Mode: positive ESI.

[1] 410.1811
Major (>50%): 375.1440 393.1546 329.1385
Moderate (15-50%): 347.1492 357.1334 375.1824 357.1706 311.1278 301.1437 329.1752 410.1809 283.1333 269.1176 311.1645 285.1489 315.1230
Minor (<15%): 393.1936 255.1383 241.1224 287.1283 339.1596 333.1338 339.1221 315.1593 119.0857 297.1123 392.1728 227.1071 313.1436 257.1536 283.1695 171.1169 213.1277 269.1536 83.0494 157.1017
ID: The ion is C20H28NO8+. Confidence 0.99. Eluted at 5.3 min.
Peak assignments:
83.0494 = C5H7O+
119.0857 = C9H11+
157.1017 = C12H13+
171.1169 = C13H15+
213.1277 = C15H17O+
227.1071 = C15H15O2+
241.1224 = C16H17O2+
255.1383 = C17H19O2+
257.1536 = C17H21O2+
269.1176 = C17H17O3+
269.1536 = C18H21O2+
283.1333 = C18H19O3+
283.1695 = C19H23O2+
285.1489 = C18H21O3+
287.1283 = C17H19O4+
297.1123 = C18H17O4+
301.1437 = C18H21O4+
311.1278 = C19H19O4+
313.1436 = C19H21O4+
315.1230 = C18H19O5+
315.1593 = C19H23O4+
329.1385 = C19H21O5+
333.1338 = C18H21O6+
339.1221 = C20H19O5+
347.1492 = C19H23O6+
357.1334 = C20H21O6+
375.1440 = C20H23O7+
393.1546 = C20H25O8+
410.1809 = precursor

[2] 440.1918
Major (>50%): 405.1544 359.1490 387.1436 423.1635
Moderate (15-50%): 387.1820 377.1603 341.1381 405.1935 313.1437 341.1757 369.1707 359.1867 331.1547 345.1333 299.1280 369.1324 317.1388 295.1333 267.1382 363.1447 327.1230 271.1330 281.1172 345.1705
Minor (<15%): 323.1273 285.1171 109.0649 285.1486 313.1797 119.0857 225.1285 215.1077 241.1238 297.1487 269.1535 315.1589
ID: C21H30NO9+; most likely C21H26O9 as [M+NH4]+. No structure assigned. Confidence 0.99. Eluted at 5.3 min.
Peak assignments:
109.0649 = C7H9O+
119.0857 = C9H11+
215.1077 = C14H15O2+
225.1285 = C16H17O+
267.1382 = C18H19O2+
269.1535 = C18H21O2+
271.1330 = C17H19O3+
281.1172 = C18H17O3+
285.1486 = C18H21O3+
295.1333 = C19H19O3+
297.1487 = C19H21O3+
299.1280 = C18H19O4+
313.1437 = C19H21O4+
313.1797 = C20H25O3+
315.1589 = C19H23O4+
317.1388 = C18H21O5+
323.1273 = C20H19O4+
327.1230 = C19H19O5+
331.1547 = C19H23O5+
341.1381 = C20H21O5+
345.1333 = C19H21O6+
345.1705 = C20H25O5+
359.1490 = C20H23O6+
363.1447 = C19H23O7+
377.1603 = C20H25O7+
387.1436 = C21H23O7+
405.1544 = C21H25O8+

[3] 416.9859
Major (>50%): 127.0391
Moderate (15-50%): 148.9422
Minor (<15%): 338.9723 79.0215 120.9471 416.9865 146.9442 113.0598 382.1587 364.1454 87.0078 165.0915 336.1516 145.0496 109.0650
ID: Unassigned. Eluted at 5.3 min.

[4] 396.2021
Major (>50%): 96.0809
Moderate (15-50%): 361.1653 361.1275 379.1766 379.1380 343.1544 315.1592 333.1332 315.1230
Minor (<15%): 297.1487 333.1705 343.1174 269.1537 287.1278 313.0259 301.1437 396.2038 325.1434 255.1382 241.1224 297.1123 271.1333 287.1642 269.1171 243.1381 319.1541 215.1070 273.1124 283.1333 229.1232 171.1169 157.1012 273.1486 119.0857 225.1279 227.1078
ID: The ion is C20H30NO7+. Confidence 1.00. Eluted at 5.2 min.
Peak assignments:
119.0857 = C9H11+
157.1012 = C12H13+
171.1169 = C13H15+
215.1070 = C14H15O2+
229.1232 = C15H17O2+
243.1381 = C16H19O2+
255.1382 = C17H19O2+
269.1171 = C17H17O3+
269.1537 = C18H21O2+
271.1333 = C17H19O3+
273.1486 = C17H21O3+
283.1333 = C18H19O3+
287.1278 = C17H19O4+
287.1642 = C18H23O3+
297.1123 = C18H17O4+
297.1487 = C19H21O3+
301.1437 = C18H21O4+
315.1230 = C18H19O5+
315.1592 = C19H23O4+
319.1541 = C18H23O5+
325.1434 = C20H21O4+
333.1332 = C18H21O6+
333.1705 = C19H25O5+
343.1544 = C20H23O5+
361.1653 = C20H25O6+
379.1766 = C20H27O7+
396.2038 = precursor

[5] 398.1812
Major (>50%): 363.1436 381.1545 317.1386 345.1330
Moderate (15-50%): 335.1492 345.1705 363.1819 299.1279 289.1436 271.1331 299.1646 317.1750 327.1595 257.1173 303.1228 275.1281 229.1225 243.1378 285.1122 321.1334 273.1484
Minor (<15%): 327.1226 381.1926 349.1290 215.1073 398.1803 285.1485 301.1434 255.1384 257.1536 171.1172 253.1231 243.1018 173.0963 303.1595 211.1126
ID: C19H28NO8+; most likely C19H24O8 as [M+NH4]+. No structure assigned. Confidence 0.99. Eluted at 5.3 min.
Peak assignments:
171.1172 = C13H15+
173.0963 = C12H13O+
211.1126 = C15H15O+
215.1073 = C14H15O2+
229.1225 = C15H17O2+
243.1378 = C16H19O2+
253.1231 = C17H17O2+
255.1384 = C17H19O2+
257.1173 = C16H17O3+
257.1536 = C17H21O2+
271.1331 = C17H19O3+
273.1484 = C17H21O3+
275.1281 = C16H19O4+
285.1122 = C17H17O4+
285.1485 = C18H21O3+
289.1436 = C17H21O4+
299.1279 = C18H19O4+
301.1434 = C18H21O4+
303.1228 = C17H19O5+
303.1595 = C18H23O4+
317.1386 = C18H21O5+
321.1334 = C17H21O6+
327.1226 = C19H19O5+
335.1492 = C18H23O6+
345.1330 = C19H21O6+
349.1290 = C18H21O7+
363.1436 = C19H23O7+
381.1545 = C19H25O8+
398.1803 = precursor

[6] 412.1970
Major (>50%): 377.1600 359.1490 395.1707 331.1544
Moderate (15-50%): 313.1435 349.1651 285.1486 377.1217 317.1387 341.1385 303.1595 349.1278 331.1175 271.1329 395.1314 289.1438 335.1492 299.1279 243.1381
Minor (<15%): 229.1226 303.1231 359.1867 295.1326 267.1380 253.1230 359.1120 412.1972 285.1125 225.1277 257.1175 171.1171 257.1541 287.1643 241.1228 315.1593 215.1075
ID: C20H30NO8+; most likely C20H26O8 as [M+NH4]+. No structure assigned. Confidence 0.98. Eluted at 5.3 min.
Peak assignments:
171.1171 = C13H15+
215.1075 = C14H15O2+
225.1277 = C16H17O+
229.1226 = C15H17O2+
243.1381 = C16H19O2+
253.1230 = C17H17O2+
257.1541 = C17H21O2+
267.1380 = C18H19O2+
271.1329 = C17H19O3+
285.1125 = C17H17O4+
285.1486 = C18H21O3+
287.1643 = C18H23O3+
289.1438 = C17H21O4+
295.1326 = C19H19O3+
299.1279 = C18H19O4+
303.1231 = C17H19O5+
303.1595 = C18H23O4+
313.1435 = C19H21O4+
315.1593 = C19H23O4+
317.1387 = C18H21O5+
331.1175 = C18H19O6+
331.1544 = C19H23O5+
335.1492 = C18H23O6+
341.1385 = C20H21O5+
349.1278 = C18H21O7+
349.1651 = C19H25O6+
359.1490 = C20H23O6+
377.1600 = C20H25O7+
395.1707 = C20H27O8+
412.1972 = precursor

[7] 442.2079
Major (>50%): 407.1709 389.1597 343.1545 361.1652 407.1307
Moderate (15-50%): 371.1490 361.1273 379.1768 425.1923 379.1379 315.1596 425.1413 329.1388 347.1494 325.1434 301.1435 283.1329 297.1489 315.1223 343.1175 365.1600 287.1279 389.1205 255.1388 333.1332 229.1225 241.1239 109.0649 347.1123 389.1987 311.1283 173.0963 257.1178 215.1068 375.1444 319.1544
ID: C21H32NO9+; most likely C21H28O9 as [M+NH4]+. No structure assigned. Confidence 0.97. Eluted at 5.3 min.
Peak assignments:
109.0649 = C7H9O+
173.0963 = C12H13O+
215.1068 = C14H15O2+
229.1225 = C15H17O2+
283.1329 = C18H19O3+
297.1489 = C19H21O3+
301.1435 = C18H21O4+
311.1283 = C19H19O4+
315.1223 = C18H19O5+
315.1596 = C19H23O4+
319.1544 = C18H23O5+
325.1434 = C20H21O4+
329.1388 = C19H21O5+
333.1332 = C18H21O6+
343.1175 = C19H19O6+
343.1545 = C20H23O5+
347.1123 = C18H19O7+
347.1494 = C19H23O6+
361.1652 = C20H25O6+
365.1600 = C19H25O7+
371.1490 = C21H23O6+
375.1444 = C20H23O7+
389.1597 = C21H25O7+
407.1709 = C21H27O8+

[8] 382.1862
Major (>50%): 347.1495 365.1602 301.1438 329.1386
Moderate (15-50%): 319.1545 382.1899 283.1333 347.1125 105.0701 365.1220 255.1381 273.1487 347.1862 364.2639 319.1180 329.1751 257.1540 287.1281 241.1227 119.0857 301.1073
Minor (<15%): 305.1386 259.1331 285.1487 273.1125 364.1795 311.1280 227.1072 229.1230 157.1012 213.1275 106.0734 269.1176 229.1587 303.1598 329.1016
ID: The ion is C19H28NO7+. Confidence 1.00. Eluted at 5.2 min.
Peak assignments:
105.0701 = C8H9+
119.0857 = C9H11+
157.1012 = C12H13+
213.1275 = C15H17O+
229.1230 = C15H17O2+
229.1587 = C16H21O+
241.1227 = C16H17O2+
255.1381 = C17H19O2+
257.1540 = C17H21O2+
259.1331 = C16H19O3+
269.1176 = C17H17O3+
273.1125 = C16H17O4+
273.1487 = C17H21O3+
283.1333 = C18H19O3+
285.1487 = C18H21O3+
287.1281 = C17H19O4+
301.1073 = C17H17O5+
301.1438 = C18H21O4+
303.1598 = C18H23O4+
305.1386 = C17H21O5+
311.1280 = C19H19O4+
319.1180 = C17H19O6+
319.1545 = C18H23O5+
329.1386 = C19H21O5+
347.1495 = C19H23O6+
365.1602 = C19H25O7+
382.1899 = precursor

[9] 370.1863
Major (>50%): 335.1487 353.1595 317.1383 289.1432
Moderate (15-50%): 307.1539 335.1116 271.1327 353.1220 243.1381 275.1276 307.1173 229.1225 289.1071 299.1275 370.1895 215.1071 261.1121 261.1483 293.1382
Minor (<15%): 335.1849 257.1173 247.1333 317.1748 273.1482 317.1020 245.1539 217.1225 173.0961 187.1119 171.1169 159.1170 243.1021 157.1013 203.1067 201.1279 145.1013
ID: C18H28NO7+; most likely C18H24O7 as [M+NH4]+. No structure assigned. Confidence 0.99. Eluted at 5.2 min.
Peak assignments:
145.1013 = C11H13+
157.1013 = C12H13+
159.1170 = C12H15+
171.1169 = C13H15+
173.0961 = C12H13O+
187.1119 = C13H15O+
201.1279 = C14H17O+
203.1067 = C13H15O2+
217.1225 = C14H17O2+
229.1225 = C15H17O2+
243.1021 = C15H15O3+
243.1381 = C16H19O2+
245.1539 = C16H21O2+
247.1333 = C15H19O3+
257.1173 = C16H17O3+
261.1121 = C15H17O4+
261.1483 = C16H21O3+
271.1327 = C17H19O3+
273.1482 = C17H21O3+
275.1276 = C16H19O4+
289.1071 = C16H17O5+
289.1432 = C17H21O4+
293.1382 = C16H21O5+
299.1275 = C18H19O4+
307.1173 = C16H19O6+
307.1539 = C17H23O5+
317.1383 = C18H21O5+
335.1487 = C18H23O6+
353.1595 = C18H25O7+
370.1895 = precursor

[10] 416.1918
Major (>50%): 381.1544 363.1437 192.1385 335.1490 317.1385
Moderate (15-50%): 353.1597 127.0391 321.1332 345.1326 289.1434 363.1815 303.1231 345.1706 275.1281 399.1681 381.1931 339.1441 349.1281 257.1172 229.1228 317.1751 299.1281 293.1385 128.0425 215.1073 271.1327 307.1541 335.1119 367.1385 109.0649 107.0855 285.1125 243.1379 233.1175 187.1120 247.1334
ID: The ion is C19H30NO9+. Confidence 0.99. Eluted at 5.3 min.
Peak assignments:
107.0855 = C8H11+
109.0649 = C7H9O+
127.0391 = C6H7O3+
187.1120 = C13H15O+
192.1385 = C12H18NO+
215.1073 = C14H15O2+
233.1175 = C14H17O3+
243.1379 = C16H19O2+
247.1334 = C15H19O3+
257.1172 = C16H17O3+
271.1327 = C17H19O3+
275.1281 = C16H19O4+
285.1125 = C17H17O4+
289.1434 = C17H21O4+
293.1385 = C16H21O5+
299.1281 = C18H19O4+
303.1231 = C17H19O5+
307.1541 = C17H23O5+
317.1385 = C18H21O5+
321.1332 = C17H21O6+
335.1490 = C18H23O6+
339.1441 = C17H23O7+
349.1281 = C18H21O7+
353.1597 = C18H25O7+
363.1437 = C19H23O7+
367.1385 = C18H23O8+
381.1544 = C19H25O8+

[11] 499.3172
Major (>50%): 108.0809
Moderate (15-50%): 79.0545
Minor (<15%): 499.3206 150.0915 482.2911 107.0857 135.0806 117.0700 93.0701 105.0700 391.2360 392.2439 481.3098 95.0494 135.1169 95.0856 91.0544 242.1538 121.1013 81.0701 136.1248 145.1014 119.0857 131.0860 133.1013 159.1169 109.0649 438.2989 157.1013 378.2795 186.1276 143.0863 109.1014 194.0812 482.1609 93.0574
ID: The ion is C29H43N2O5+. Confidence 0.97. Eluted at 5.2 min.
Peak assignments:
79.0545 = C6H7+
107.0857 = C8H11+
108.0809 = C7H10N+
150.0915 = C9H12NO+
482.2911 = C29H40NO5+
499.3206 = precursor

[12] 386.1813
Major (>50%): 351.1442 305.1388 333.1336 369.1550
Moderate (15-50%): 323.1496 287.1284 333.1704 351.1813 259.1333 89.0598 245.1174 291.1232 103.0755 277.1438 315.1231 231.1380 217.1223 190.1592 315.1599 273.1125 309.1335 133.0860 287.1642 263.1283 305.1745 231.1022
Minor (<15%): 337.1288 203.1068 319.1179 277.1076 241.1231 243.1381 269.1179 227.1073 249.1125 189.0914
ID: C18H28NO8+; most likely C18H24O8 as [M+NH4]+. No structure assigned. Confidence 0.98. Eluted at 5.3 min.
Peak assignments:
89.0598 = C4H9O2+
103.0755 = C5H11O2+
133.0860 = C6H13O3+
189.0914 = C12H13O2+
190.1592 = C13H20N+
203.1068 = C13H15O2+
217.1223 = C14H17O2+
227.1073 = C15H15O2+
231.1380 = C15H19O2+
241.1231 = C16H17O2+
243.1381 = C16H19O2+
245.1174 = C15H17O3+
249.1125 = C14H17O4+
259.1333 = C16H19O3+
263.1283 = C15H19O4+
269.1179 = C17H17O3+
273.1125 = C16H17O4+
277.1076 = C15H17O5+
277.1438 = C16H21O4+
287.1284 = C17H19O4+
291.1232 = C16H19O5+
305.1388 = C17H21O5+
309.1335 = C16H21O6+
315.1231 = C18H19O5+
319.1179 = C17H19O6+
323.1496 = C17H23O6+
333.1336 = C18H21O6+
337.1288 = C17H21O7+
351.1442 = C18H23O7+
369.1550 = C18H25O8+

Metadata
Source given for the study: Ocean Environmental Samples
Mass spectrometer: Q Exactive
Study design: Environmental ocean samples from a plumes and blooms study were profiled by untargeted LC-MS on a Q Exactive. Domoic acid and related standards are included as reference compounds.
Method: Q Exactive LC-MS
Study: 220420 PlumesBlooms EnvMetabOrbi
Accession: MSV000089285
